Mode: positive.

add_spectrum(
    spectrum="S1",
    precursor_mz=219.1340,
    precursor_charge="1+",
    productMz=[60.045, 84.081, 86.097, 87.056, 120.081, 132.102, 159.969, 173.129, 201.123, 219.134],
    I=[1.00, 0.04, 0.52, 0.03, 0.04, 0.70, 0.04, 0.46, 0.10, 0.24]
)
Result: [M+H]+ of Serylleucine (C9H18N2O4); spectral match. CC(C)CC(NC(=O)C(N)CO)C(=O)O No standard was run, so an isomer is possible. Class: Organic acids and derivatives / Carboxylic acids and derivatives. It comes off at 35 s.

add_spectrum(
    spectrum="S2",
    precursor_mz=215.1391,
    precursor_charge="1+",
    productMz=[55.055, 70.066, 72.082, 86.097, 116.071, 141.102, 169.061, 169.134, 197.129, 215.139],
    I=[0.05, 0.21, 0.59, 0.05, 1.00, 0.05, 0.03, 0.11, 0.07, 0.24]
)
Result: Assigned ions: 116.071 C5H10NO2+, 86.097 C5H12N+, 72.082 C4H10N+, 70.066 C4H8N+, 55.055 C4H7+. Level 2: Valylproline | C10H18N2O3 | [M+H]+ | CC(C)C(N)C(=O)N1CCCC1C(=O)O. It comes off at 43 s.

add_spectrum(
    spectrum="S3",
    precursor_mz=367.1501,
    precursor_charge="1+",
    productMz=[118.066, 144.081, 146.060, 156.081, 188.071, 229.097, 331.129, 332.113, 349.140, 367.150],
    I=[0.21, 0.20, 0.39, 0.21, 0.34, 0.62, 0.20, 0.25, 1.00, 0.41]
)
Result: Ion C17H23N2O7+; neutral C17H22N2O7, RDBE 8; structure open. It comes off at 55 s.

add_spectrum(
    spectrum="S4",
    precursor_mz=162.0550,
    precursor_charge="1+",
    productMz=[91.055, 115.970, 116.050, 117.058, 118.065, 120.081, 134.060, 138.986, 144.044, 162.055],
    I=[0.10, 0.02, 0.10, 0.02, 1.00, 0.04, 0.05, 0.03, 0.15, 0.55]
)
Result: Indole-3-carboxylic acid, C9H7NO2, [M+H]+, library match (level 2). SMILES c1ccc2[nH]cc(C(=O)O)c2c1 A positional isomer or stereoisomer could give the same spectrum. Belongs to Indoles and derivatives. It comes off at 129 s.

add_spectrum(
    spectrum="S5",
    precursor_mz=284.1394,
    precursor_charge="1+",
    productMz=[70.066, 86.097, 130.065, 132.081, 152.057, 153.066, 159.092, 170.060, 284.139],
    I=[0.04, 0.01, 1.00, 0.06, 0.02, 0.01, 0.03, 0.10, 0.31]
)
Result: [M+H]+ of cyclo(L-Trp-L-Pro) (C16H17N3O2); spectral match. O=C1NC(Cc2c[nH]c3ccccc23)C(=O)N2CCCC12. (Organic acids and derivatives > Carboxylic acids and derivatives). It comes off at 137 s.

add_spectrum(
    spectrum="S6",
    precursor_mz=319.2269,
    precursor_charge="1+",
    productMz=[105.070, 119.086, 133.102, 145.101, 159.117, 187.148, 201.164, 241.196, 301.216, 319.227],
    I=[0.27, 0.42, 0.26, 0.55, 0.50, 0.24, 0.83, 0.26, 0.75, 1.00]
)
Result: [M+H]+ of C20H30O3; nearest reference CC1=CC2CC(C)C(CO)CC(C)C(=O)C(=O)C=C(C)CCC12, or a close isomer. Alternative with the same formula: 7-hydroxy-10-(hydroxymethyl)-4,8,11,15-tetramethylbicyclo[11.2.0]pentadeca-4,8,14-trien-6-one (CC1=CC(=O)C(O)C(C)=CC(CO)C(C)CC2C=C(C)C2CC1). It comes off at 193 s.

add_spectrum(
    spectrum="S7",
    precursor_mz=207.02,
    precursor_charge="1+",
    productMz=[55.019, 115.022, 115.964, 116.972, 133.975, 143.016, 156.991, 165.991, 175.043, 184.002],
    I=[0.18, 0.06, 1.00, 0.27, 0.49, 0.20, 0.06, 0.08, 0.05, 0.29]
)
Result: Unassigned. It comes off at 339 s.

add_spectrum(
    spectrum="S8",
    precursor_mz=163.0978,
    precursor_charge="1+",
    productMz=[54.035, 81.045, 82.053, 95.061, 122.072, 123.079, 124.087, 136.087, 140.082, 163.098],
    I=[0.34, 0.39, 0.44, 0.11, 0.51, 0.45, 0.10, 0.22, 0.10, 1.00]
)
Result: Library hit: C1(c2nc(CC)no2)CN=CNC1; C8H12N4O; [M+H-H2O]+. A positional isomer or stereoisomer could give the same spectrum. It comes off at 440 s.

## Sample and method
Source: Cladosporium cladosporioides
MS platform: Q Exactive Plus
Preparation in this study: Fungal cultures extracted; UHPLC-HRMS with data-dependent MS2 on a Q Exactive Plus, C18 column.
Method: UHPLC-HRMS ddMS2 C18 Q Exactive Plus
Study: environmental fungi dataset 01
Repository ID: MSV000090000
